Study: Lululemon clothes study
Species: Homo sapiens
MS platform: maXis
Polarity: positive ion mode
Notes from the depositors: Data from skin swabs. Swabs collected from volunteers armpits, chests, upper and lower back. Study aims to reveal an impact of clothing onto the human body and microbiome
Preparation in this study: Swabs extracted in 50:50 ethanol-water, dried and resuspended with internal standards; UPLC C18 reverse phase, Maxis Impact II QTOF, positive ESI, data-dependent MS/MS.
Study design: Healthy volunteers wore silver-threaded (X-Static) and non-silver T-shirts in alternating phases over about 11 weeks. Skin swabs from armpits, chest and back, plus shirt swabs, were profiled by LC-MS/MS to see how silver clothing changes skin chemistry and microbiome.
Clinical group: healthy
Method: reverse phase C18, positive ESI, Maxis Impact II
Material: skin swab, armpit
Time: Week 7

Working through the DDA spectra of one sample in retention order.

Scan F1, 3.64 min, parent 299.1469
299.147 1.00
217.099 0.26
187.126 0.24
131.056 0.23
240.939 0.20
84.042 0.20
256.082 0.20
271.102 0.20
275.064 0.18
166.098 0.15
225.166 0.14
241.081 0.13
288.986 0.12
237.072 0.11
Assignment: Not annotated.

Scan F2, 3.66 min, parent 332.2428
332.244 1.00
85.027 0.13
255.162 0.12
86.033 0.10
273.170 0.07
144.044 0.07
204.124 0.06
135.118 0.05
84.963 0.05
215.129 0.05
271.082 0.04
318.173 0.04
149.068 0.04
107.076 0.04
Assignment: Lipid: CAR 10:0;O (C17H33NO5, [M+H]+).

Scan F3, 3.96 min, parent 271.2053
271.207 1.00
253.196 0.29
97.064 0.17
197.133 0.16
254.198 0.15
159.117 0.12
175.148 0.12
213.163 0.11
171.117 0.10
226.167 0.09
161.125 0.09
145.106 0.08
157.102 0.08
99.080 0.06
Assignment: Ion formula C19H27O+; adduct and structure open.

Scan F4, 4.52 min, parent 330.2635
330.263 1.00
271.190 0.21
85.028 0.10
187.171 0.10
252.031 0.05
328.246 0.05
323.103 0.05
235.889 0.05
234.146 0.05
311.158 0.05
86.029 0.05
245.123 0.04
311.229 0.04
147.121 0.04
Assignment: acylcarnitine; CAR 11:0; C18H35NO4; [M+H]+.

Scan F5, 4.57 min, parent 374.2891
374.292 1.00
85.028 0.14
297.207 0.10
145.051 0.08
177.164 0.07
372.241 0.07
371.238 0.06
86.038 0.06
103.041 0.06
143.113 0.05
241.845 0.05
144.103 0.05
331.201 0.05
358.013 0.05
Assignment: [M+H]+ of CAR 13:0;O, C20H39NO5 (rule-based lipid annotation).

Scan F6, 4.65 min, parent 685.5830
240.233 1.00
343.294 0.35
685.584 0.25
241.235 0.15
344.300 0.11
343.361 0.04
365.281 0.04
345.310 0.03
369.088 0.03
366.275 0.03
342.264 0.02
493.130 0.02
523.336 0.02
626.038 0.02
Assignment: Ion formula C38H77N4O6+; adduct and structure open.
Possible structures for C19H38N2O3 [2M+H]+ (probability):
- Lauramidopropyl betaine, CCCCCCCCCCCC(=O)NCCC[N+](C)(C)CC(=O)[O-]: 0.30
- something else: 0.70

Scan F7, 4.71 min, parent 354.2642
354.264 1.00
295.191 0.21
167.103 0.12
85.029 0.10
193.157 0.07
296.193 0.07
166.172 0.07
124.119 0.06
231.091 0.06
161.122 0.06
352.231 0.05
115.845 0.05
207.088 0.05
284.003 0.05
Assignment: Lipid: CAR 13:2 (C20H35NO4, [M+H]+).

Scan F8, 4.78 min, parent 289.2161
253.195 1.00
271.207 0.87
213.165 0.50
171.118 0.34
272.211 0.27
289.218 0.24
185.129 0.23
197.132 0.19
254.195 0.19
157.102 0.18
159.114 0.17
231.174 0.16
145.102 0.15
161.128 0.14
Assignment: Likely formula C19H28O2 ([M+H]+, ion C19H29O2+).
Possible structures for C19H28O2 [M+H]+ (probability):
- Dehydroepiandrosterone, CC12CCC3C(CC=C4CC(O)CCC43C)C1CCC2=O: 0.13
- something else: 0.87

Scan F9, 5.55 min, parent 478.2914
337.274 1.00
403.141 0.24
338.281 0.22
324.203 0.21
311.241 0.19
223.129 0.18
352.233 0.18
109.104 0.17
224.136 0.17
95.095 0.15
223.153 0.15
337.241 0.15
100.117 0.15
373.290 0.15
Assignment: Fragments are those of a lysophosphatidylethanolamine. Mass fits LPE 18:2, C23H44NO7P, as [M+H]+.

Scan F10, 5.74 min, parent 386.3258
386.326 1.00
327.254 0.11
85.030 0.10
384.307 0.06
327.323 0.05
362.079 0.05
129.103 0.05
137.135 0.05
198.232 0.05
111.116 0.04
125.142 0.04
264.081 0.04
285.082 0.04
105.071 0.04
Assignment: Lipid: CAR 15:0 (C22H43NO4, [M+H]+).

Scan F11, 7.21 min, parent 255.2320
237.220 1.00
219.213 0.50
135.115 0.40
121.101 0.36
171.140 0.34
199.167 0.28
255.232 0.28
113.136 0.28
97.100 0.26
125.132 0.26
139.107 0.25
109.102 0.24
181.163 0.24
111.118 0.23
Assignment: Ion formula C16H31O2+; adduct and structure open.

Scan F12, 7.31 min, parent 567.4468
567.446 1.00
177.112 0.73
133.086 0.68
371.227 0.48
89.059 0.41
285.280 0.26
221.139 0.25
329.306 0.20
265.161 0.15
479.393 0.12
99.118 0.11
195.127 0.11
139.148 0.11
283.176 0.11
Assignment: Likely formula C30H62O9 ([M+H]+, ion C30H63O9+). Class: Organooxygen compounds.
Possible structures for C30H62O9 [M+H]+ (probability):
- CCCCCCCCCCCCCCOCCOCCOCCOCCOCCOCCOCCOCCO: 0.49
- something else: 0.51

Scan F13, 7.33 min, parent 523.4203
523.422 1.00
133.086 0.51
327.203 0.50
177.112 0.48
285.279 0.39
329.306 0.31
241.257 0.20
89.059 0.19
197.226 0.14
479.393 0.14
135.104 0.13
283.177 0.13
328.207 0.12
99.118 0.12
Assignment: Likely formula C28H58O8 ([M+H]+, ion C28H59O8+). Class: Organooxygen compounds.
Possible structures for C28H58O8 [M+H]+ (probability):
- CCCCCCCCCCCCCCOCCOCCOCCOCCOCCOCCOCCO: 0.45
- something else: 0.55

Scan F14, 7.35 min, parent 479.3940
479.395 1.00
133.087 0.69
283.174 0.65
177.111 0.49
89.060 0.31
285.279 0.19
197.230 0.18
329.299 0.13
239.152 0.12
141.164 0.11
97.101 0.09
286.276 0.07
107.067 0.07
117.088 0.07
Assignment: Likely formula C26H54O7 ([M+H]+, ion C26H55O7+). Class: Organooxygen compounds.
Possible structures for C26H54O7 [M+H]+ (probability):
- 3,6,9,12,15,18-Hexaoxadotriacontan-1-ol, CCCCCCCCCCCCCCOCCOCCOCCOCCOCCOCCO: 0.47
- something else: 0.53

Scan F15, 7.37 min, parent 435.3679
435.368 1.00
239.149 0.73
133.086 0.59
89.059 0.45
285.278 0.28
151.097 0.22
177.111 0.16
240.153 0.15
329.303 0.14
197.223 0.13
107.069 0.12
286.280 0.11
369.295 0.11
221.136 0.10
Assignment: Likely formula C24H50O6 ([M+H]+, ion C24H51O6+). Class: Organooxygen compounds.
Possible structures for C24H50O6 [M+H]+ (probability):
- CCCCCCCCCCCCCCOCCOCCOCCOCCOCCO: 0.47
- something else: 0.53

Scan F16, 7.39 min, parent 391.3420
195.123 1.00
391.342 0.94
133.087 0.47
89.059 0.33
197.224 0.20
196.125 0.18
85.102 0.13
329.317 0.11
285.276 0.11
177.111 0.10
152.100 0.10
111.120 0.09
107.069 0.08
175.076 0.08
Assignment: Likely formula C22H46O5 ([M+H]+, ion C22H47O5+). Class: Organooxygen compounds.
Possible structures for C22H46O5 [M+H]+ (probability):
- 2-[2-[2-(2-tetradecoxyethoxy)ethoxy]ethoxy]ethanol, CCCCCCCCCCCCCCOCCOCCOCCOCCO: 0.48
- something else: 0.52

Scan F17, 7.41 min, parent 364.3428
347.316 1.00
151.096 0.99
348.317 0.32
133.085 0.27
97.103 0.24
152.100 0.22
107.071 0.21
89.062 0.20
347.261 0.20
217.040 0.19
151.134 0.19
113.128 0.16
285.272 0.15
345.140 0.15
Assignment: Ion formula C20H46NO4+; adduct and structure open. Another ion of the same compound would help confirm this.

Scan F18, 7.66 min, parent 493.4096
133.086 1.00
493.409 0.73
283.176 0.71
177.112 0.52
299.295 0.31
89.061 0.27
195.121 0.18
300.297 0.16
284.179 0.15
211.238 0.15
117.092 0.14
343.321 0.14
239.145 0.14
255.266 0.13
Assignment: Likely formula C27H56O7 ([M+H]+, ion C27H57O7+). Class: Organooxygen compounds.
Possible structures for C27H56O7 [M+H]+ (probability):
- CCCCCCCCCCCCCCCOCCOCCOCCOCCOCCOCCO: 0.45
- CC(C)CCCC(C)CCCC(C)CCOCCOCCOCCOCCOCCOCCO: 0.04
- something else: 0.51
